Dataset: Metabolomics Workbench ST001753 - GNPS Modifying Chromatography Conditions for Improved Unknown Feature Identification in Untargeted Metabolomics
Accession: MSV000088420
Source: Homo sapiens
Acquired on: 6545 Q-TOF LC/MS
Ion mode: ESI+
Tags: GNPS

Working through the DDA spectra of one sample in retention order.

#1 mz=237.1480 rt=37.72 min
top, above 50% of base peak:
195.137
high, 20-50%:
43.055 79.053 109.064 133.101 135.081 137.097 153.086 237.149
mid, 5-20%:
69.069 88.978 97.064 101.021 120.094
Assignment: The ion is C14H21O3+.
Candidates for C14H20O3 [M+H]+, with the chance of each: Terrefuranone, CCC=CC=CC1(C)OC(CC(C)O)=CC1=O: 0.08; Asperfuranone A, CC=CC1=CC(=O)C(C)(C=CCCC(C)O)O1: 0.07; other: 0.85
Peaks: 43.055 = C3H7+; 69.069 = C5H9+; 79.053 = C6H7+; 109.064 = C7H9O+; 133.101 = C10H13+; 135.081 = C9H11O+; 137.097 = C9H13O+; 195.137 = C12H19O2+; 237.149 = precursor

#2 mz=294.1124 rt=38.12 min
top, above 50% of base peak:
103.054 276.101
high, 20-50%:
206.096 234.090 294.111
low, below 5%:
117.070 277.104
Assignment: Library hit: oxaprozin; C18H15NO3; [M+H]+; O=C(O)CCc1nc(-c2ccccc2)c(-c2ccccc2)o1. Compound class: Organoheterocyclic compounds > Azoles.
Peaks: 103.054 = C8H7+; 117.070 = C9H9+; 206.096 = C15H12N+; 234.090 = C16H12NO+ (*Cc1nc(-c2ccccc2)c(-c2ccccc2)o1); 276.101 = C18H14NO2+; 294.111 = precursor

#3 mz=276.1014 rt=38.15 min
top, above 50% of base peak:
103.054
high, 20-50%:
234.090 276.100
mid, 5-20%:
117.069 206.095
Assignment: C18H15NO3, seen as [M+H-H2O]+; assigned to oxaprozin, O=C(O)CCc1nc(-c2ccccc2)c(-c2ccccc2)o1.
Candidates for C18H15NO3 [M+H-H2O]+, with the chance of each: oxaprozin, O=C(O)CCc1nc(-c2ccccc2)c(-c2ccccc2)o1: 0.91; other: 0.09
Peaks: 103.054 = C8H7+; 117.069 = C9H9+; 206.095 = C15H12N+; 234.090 = C16H12NO+; 276.100 = precursor

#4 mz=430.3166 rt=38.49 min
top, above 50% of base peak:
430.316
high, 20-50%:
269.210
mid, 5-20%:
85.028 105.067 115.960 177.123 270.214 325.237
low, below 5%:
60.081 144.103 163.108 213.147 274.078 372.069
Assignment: Lipid: CAR 16:1;O2 (C23H43NO6, [M+H]+). Only the carbons, unsaturation and extra oxygens of the chain are known.
Peaks: 60.081 = C3H10N+; 85.028 = C4H5O2+; 269.210 = C16H29O3+; 325.237 = C19H33O4+; 430.316 = precursor

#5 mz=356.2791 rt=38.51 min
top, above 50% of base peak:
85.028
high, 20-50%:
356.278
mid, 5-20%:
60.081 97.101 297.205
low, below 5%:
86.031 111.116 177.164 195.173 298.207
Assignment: Level 3: CAR 13:1 | C20H37NO4 | [M+H]+.
Peaks: 60.081 = C3H10N+; 85.028 = C4H5O2+; 97.101 = C7H13+; 297.205 = C17H29O4+; 356.278 = precursor

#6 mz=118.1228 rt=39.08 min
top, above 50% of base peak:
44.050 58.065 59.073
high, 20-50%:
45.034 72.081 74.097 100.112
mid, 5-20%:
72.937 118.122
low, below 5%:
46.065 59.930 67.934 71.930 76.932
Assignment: The ion is C6H16NO+. Class: Organonitrogen compounds.
Peaks: 44.050 = C2H6N+; 45.034 = C2H5O+; 58.065 = C3H8N+; 72.081 = C4H10N+; 74.097 = C4H12N+; 100.112 = C6H14N+; 118.122 = precursor

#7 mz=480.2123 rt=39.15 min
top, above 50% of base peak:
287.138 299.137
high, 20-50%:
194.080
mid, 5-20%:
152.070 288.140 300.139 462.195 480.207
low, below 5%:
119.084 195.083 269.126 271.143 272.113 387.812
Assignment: Ion C26H30N3O6+, likely [M+H]+ of C26H29N3O6; structure open. Class: Tetrapyrroles and derivatives.
Candidates for C26H29N3O6 [M+H]+, with the chance of each: C=CC1=C(C)C(=Cc2[nH]c(Cc3[nH]c(C=O)c(C)c3CCC(=O)O)c(CCC(=O)O)c2C)NC1=O: 0.18; C=CC1=C(C)C(=O)NC1=Cc1[nH]c(Cc2[nH]c(C=O)c(C)c2CCC(=O)O)c(CCC(=O)O)c1C: 0.18; other: 0.64
Peaks: 152.070 = C8H10NO2+; 271.143 = C16H19N2O2+; 287.138 = C16H19N2O3+; 299.137 = C17H19N2O3+; 480.207 = precursor

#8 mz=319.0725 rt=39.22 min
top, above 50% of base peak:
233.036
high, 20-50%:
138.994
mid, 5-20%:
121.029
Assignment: C17H15ClO4, seen as [M+H]+; assigned to Fenofibric acid, CC(C)(Oc1ccc(C(=O)c2ccc(Cl)cc2)cc1)C(=O)O.
Candidates for C17H15ClO4 [M+H]+, with the chance of each: Fenofibric acid, CC(C)(Oc1ccc(C(=O)c2ccc(Cl)cc2)cc1)C(=O)O: 0.97; other: 0.03
Peaks: 121.029 = C7H5O2+; 138.994 = C7H4ClO+ (*C(=O)c1ccc(Cl)cc1); 233.036 = C13H10ClO2+ (*Oc1ccc(C(=O)c2ccc(Cl)cc2)cc1)

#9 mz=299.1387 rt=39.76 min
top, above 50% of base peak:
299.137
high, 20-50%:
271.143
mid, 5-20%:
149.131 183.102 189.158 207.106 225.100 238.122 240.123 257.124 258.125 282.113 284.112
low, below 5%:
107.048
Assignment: The ion is C17H19N2O3+.
Peaks: 107.048 = C7H7O+; 238.122 = C16H16NO+; 258.125 = C16H18O3+•; 271.143 = C16H19N2O2+; 282.113 = C17H16NO3+; 299.137 = precursor

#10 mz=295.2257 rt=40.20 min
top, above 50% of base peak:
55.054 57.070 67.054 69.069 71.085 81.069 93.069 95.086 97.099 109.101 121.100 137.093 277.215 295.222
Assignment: Level 3: C18H30O3 | [M+H]+ | FA 18:3;O or isomer. Compound class: fatty acid.
Peaks: 55.054 = C4H7+; 57.070 = C4H9+; 67.054 = C5H7+; 69.069 = C5H9+; 71.085 = C5H11+; 81.069 = C6H9+; 93.069 = C7H9+; 95.086 = C7H11+; 109.101 = C8H13+; 277.215 = C18H29O2+

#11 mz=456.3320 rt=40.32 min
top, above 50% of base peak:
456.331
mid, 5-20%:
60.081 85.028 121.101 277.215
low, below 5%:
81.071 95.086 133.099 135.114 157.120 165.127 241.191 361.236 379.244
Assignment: [M+H]+ of CAR 18:2;O2, C25H45NO6 (rule-based lipid annotation).
Peaks: 60.081 = C3H10N+; 85.028 = C4H5O2+; 95.086 = C7H11+; 121.101 = C9H13+; 165.127 = C11H17O+; 277.215 = C18H29O2+; 361.236 = C22H33O4+; 456.331 = precursor

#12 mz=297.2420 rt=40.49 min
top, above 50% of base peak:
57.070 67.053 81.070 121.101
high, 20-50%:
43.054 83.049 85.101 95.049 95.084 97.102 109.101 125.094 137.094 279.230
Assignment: The ion is C18H33O3+.
Peaks: 43.054 = C3H7+; 57.070 = C4H9+; 81.070 = C6H9+; 83.049 = C5H7O+; 85.101 = C6H13+; 95.049 = C6H7O+; 97.102 = C7H13+; 109.101 = C8H13+; 121.101 = C9H13+; 279.230 = C18H31O2+

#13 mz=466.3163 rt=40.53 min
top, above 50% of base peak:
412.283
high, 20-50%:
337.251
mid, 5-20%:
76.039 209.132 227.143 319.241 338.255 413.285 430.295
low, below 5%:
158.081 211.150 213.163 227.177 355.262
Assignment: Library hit: glycocholic acid; C26H43NO6; [M+H]+; CC(CCC(=O)NCC(=O)O)C1CCC2C3C(O)CC4CC(O)CCC4(C)C3CC(O)C12C.
Peaks: 76.039 = C2H6NO2+; 158.081 = C7H12NO3+ (*C(C)CCC(=O)NCC(=O)O); 209.132 = C16H17+; 213.163 = C16H21+; 227.143 = C16H19O+; 319.241 = C24H31+; 337.251 = C24H33O+; 412.283 = C26H38NO3+; 430.295 = C26H40NO4+

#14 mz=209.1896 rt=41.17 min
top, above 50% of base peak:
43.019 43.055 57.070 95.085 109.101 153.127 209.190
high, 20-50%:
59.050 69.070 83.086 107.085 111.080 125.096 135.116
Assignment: The ion is C14H25O+.
Peaks: 43.019 = C2H3O+; 43.055 = C3H7+; 57.070 = C4H9+; 59.050 = C3H7O+; 69.070 = C5H9+; 83.086 = C6H11+; 95.085 = C7H11+; 107.085 = C8H11+; 109.101 = C8H13+; 111.080 = C7H11O+; 125.096 = C8H13O+; 135.116 = C10H15+; 153.127 = C10H17O+; 209.190 = precursor

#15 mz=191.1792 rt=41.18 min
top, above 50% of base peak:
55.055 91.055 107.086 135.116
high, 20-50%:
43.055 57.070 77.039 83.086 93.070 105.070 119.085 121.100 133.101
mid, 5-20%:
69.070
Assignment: The ion is C14H23+.
Peaks: 43.055 = C3H7+; 55.055 = C4H7+; 57.070 = C4H9+; 69.070 = C5H9+; 77.039 = C6H5+; 83.086 = C6H11+; 91.055 = C7H7+; 93.070 = C7H9+; 105.070 = C8H9+; 107.086 = C8H11+; 119.085 = C9H11+; 121.100 = C9H13+; 133.101 = C10H13+; 135.116 = C10H15+

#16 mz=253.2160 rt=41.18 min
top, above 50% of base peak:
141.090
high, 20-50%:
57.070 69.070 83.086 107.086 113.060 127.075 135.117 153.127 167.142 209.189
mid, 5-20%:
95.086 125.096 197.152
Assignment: Ion C16H29O2+, likely [M+H]+ of C16H28O2; structure open.
Peaks: 57.070 = C4H9+; 69.070 = C5H9+; 83.086 = C6H11+; 107.086 = C8H11+; 113.060 = C6H9O2+; 125.096 = C8H13O+; 127.075 = C7H11O2+; 135.117 = C10H15+; 141.090 = C8H13O2+; 153.127 = C10H17O+; 167.142 = C11H19O+; 197.152 = C12H21O2+; 209.189 = C14H25O+

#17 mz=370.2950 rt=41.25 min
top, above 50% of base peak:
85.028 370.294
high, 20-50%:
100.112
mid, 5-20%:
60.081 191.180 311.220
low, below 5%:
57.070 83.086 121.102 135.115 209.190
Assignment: CAR 14:1, C21H39NO4, [M+H]+; acylcarnitine by its class-specific fragments.
Peaks: 60.081 = C3H10N+; 85.028 = C4H5O2+; 100.112 = C6H14N+; 191.180 = C14H23+; 209.190 = C14H25O+; 311.220 = C18H31O4+; 370.294 = precursor

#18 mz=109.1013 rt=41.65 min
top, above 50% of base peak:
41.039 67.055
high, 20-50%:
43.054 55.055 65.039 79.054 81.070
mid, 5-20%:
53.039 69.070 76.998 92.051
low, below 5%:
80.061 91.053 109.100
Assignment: The ion is C8H13+.
Peaks: 41.039 = C3H5+; 43.054 = C3H7+; 53.039 = C4H5+; 55.055 = C4H7+; 65.039 = C5H5+; 67.055 = C5H7+; 69.070 = C5H9+; 79.054 = C6H7+; 81.070 = C6H9+; 109.100 = precursor

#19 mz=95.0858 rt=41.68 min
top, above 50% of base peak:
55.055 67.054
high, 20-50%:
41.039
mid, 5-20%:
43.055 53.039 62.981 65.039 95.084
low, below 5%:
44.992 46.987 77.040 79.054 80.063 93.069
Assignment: The ion is C7H11+.
Peaks: 41.039 = C3H5+; 43.055 = C3H7+; 53.039 = C4H5+; 55.055 = C4H7+; 65.039 = C5H5+; 67.054 = C5H7+; 79.054 = C6H7+; 95.084 = precursor

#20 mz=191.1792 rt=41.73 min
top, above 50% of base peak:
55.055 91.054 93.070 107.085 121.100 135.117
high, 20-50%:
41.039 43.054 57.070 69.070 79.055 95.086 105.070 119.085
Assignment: The ion is C14H23+.
Peaks: 41.039 = C3H5+; 43.054 = C3H7+; 55.055 = C4H7+; 57.070 = C4H9+; 69.070 = C5H9+; 79.055 = C6H7+; 91.054 = C7H7+; 93.070 = C7H9+; 95.086 = C7H11+; 105.070 = C8H9+; 107.085 = C8H11+; 119.085 = C9H11+; 121.100 = C9H13+; 135.117 = C10H15+

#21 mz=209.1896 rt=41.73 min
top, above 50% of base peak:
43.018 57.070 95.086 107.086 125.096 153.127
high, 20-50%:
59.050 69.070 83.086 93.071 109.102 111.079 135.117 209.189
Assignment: The ion is C14H25O+.
Peaks: 43.018 = C2H3O+; 57.070 = C4H9+; 59.050 = C3H7O+; 69.070 = C5H9+; 83.086 = C6H11+; 95.086 = C7H11+; 107.086 = C8H11+; 109.102 = C8H13+; 125.096 = C8H13O+; 135.117 = C10H15+; 153.127 = C10H17O+; 209.189 = precursor

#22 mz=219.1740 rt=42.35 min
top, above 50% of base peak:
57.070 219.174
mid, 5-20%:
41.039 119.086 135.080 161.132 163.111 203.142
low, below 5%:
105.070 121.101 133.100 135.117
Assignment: The ion is C15H23O+.
Candidates for C15H22O [M+H]+, with the chance of each: C=C1C=C(C(C)(C)C)C(=O)C(C(C)(C)C)=C1: 0.17; 3,5-Di-tert-butylbenzaldehyde, CC(C)(C)c1cc(C=O)cc(C(C)(C)C)c1: 0.05; other: 0.78
Peaks: 41.039 = C3H5+; 57.070 = C4H9+; 119.086 = C9H11+; 135.080 = C9H11O+; 161.132 = C12H17+; 163.111 = C11H15O+; 203.142 = C14H19O+; 219.174 = precursor

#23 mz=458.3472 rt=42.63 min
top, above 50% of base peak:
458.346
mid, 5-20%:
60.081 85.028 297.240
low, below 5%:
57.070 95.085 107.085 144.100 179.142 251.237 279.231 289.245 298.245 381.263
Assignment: Level 3: CAR 18:1;O2 | C25H47NO6 | [M+H]+.
Peaks: 57.070 = C4H9+; 60.081 = C3H10N+; 85.028 = C4H5O2+; 95.085 = C7H11+; 107.085 = C8H11+; 179.142 = C12H19O+; 251.237 = C17H31O+; 279.231 = C18H31O2+; 297.240 = C18H33O3+; 381.263 = C22H37O5+; 458.346 = precursor

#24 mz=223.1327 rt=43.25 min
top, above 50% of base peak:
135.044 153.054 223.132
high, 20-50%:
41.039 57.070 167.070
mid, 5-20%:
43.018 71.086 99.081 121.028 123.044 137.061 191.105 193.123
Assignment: The ion is C13H19O3+.
Peaks: 41.039 = C3H5+; 43.018 = C2H3O+; 57.070 = C4H9+; 71.086 = C5H11+; 99.081 = C6H11O+; 121.028 = C7H5O2+; 123.044 = C7H7O2+; 135.044 = C8H7O2+; 153.054 = C8H9O3+; 167.070 = C9H11O3+; 223.132 = precursor

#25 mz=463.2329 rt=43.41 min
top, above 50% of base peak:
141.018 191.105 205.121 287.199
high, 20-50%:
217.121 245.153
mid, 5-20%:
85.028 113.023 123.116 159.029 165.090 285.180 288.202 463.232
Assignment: The ion is C25H35O8+.
Peaks: 85.028 = C4H5O2+; 113.023 = C5H5O3+; 123.116 = C9H15+; 141.018 = C6H5O4+; 159.029 = C6H7O5+; 165.090 = C10H13O2+; 191.105 = C12H15O2+; 205.121 = C13H17O2+; 217.121 = C14H17O2+; 245.153 = C16H21O2+; 287.199 = C19H27O2+; 463.232 = precursor

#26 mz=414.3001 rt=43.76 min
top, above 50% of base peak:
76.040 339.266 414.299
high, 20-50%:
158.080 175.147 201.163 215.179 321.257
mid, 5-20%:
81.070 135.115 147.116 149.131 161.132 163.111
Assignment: The ion is C26H40NO3+. Class: Steroids and steroid derivatives.
Peaks: 76.040 = C2H6NO2+; 81.070 = C6H9+; 147.116 = C11H15+; 149.131 = C11H17+; 158.080 = C7H12NO3+; 161.132 = C12H17+; 163.111 = C11H15O+; 175.147 = C13H19+; 201.163 = C15H21+; 215.179 = C16H23+; 321.257 = C24H33+; 339.266 = C24H35O+; 414.299 = precursor

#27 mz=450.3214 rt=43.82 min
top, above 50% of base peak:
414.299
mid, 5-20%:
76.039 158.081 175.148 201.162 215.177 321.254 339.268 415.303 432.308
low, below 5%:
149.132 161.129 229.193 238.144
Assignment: Level 3: C26H43NO5 | [M+H]+ | Glycoursodeoxycholic acid or isomer | CC(CCC(=O)NCC(=O)O)C1CCC2C3C(O)CC4CC(O)CCC4(C)C3CCC12C Alternative with the same formula: glycodeoxycholic acid (CC(CCC(=O)NCC(=O)O)C1CCC2C3CCC4CC(O)CCC4(C)C3CC(O)C12C).
Peaks: 76.039 = C2H6NO2+; 149.132 = C11H17+; 158.081 = C7H12NO3+; 175.148 = C13H19+; 238.144 = C13H20NO3+; 339.268 = C24H35O+; 414.299 = C26H40NO3+; 432.308 = C26H42NO4+

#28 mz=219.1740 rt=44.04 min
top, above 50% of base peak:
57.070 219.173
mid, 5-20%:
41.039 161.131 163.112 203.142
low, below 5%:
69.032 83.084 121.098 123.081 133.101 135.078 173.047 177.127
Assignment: The ion is C15H23O+.
Candidates for C15H22O [M+H]+, with the chance of each: C=C1C=C(C(C)(C)C)C(=O)C(C(C)(C)C)=C1: 0.17; 3,5-Di-tert-butylbenzaldehyde, CC(C)(C)c1cc(C=O)cc(C(C)(C)C)c1: 0.05; other: 0.78
Peaks: 41.039 = C3H5+; 57.070 = C4H9+; 123.081 = C8H11O+; 133.101 = C10H13+; 161.131 = C12H17+; 163.112 = C11H15O+; 177.127 = C12H17O+; 203.142 = C14H19O+; 219.173 = precursor

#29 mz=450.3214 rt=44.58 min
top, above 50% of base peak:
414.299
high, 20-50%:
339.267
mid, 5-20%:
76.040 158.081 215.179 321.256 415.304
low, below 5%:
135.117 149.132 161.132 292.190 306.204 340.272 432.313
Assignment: Glycoursodeoxycholic acid, CC(CCC(=O)NCC(=O)O)C1CCC2C3C(O)CC4CC(O)CCC4(C)C3CCC12C or a close isomer (C26H43NO5, [M+H]+). Class: Steroids and steroid derivatives.
Candidates for C26H43NO5 [M+H]+, with the chance of each: glycodeoxycholic acid, CC(CCC(=O)NCC(=O)O)C1CCC2C3CCC4CC(O)CCC4(C)C3CC(O)C12C: 0.30; Glycoursodeoxycholic acid, CC(CCC(=O)NCC(=O)O)C1CCC2C3C(O)CC4CC(O)CCC4(C)C3CCC12C: 0.11; other: 0.59
Peaks: 76.040 = C2H6NO2+; 158.081 = C7H12NO3+; 215.179 = C16H23+; 321.256 = C24H33+; 339.267 = C24H35O+; 414.299 = C26H40NO3+

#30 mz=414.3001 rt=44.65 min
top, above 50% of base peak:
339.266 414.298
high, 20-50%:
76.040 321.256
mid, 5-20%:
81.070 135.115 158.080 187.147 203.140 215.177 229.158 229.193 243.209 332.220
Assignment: The ion is C26H40NO3+. Class: Steroids and steroid derivatives.
Peaks: 76.040 = C2H6NO2+; 81.070 = C6H9+; 158.080 = C7H12NO3+; 187.147 = C14H19+; 229.158 = C16H21O+; 243.209 = C18H27+; 321.256 = C24H33+; 332.220 = C20H30NO3+; 339.266 = C24H35O+; 414.298 = precursor

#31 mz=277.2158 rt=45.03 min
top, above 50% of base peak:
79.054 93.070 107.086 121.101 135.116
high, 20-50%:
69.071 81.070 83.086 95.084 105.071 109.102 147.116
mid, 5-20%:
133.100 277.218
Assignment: The ion is C18H29O2+. Class: Fatty Acyls.
Peaks: 69.071 = C5H9+; 79.054 = C6H7+; 81.070 = C6H9+; 83.086 = C6H11+; 93.070 = C7H9+; 105.071 = C8H9+; 121.101 = C9H13+; 133.100 = C10H13+; 147.116 = C11H15+; 277.218 = precursor

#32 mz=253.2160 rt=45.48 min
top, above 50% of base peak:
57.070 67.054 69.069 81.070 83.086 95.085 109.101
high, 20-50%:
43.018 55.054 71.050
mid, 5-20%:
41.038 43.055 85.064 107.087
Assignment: The ion is C16H29O2+.
Peaks: 41.038 = C3H5+; 43.018 = C2H3O+; 55.054 = C4H7+; 57.070 = C4H9+; 67.054 = C5H7+; 69.069 = C5H9+; 71.050 = C4H7O+; 81.070 = C6H9+; 83.086 = C6H11+; 85.064 = C5H9O+; 95.085 = C7H11+; 109.101 = C8H13+

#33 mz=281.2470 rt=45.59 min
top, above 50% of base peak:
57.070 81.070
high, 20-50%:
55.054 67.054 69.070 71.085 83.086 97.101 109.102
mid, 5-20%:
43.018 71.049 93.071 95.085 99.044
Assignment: The ion is C18H33O2+.
Peaks: 43.018 = C2H3O+; 55.054 = C4H7+; 57.070 = C4H9+; 67.054 = C5H7+; 69.070 = C5H9+; 71.049 = C4H7O+; 71.085 = C5H11+; 81.070 = C6H9+; 83.086 = C6H11+; 93.071 = C7H9+; 95.085 = C7H11+; 97.101 = C7H13+; 99.044 = C5H7O2+; 109.102 = C8H13+
